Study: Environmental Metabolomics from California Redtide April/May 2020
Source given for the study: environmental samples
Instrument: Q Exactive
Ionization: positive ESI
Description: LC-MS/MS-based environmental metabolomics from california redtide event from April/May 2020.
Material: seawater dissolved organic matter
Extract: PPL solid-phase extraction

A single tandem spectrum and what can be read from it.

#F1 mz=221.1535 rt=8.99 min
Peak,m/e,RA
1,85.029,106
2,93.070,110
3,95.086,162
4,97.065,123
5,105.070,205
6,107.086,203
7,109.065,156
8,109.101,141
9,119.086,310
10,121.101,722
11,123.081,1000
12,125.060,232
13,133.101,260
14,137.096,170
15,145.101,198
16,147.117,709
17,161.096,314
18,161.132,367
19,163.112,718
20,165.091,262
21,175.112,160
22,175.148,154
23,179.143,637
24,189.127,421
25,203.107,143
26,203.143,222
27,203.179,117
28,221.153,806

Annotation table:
F1 (221.1535): Assigned ions: 179.143 C12H19O+, 163.112 C11H15O+, 147.117 C11H15+. Ion formula C14H21O2+; adduct and structure open.
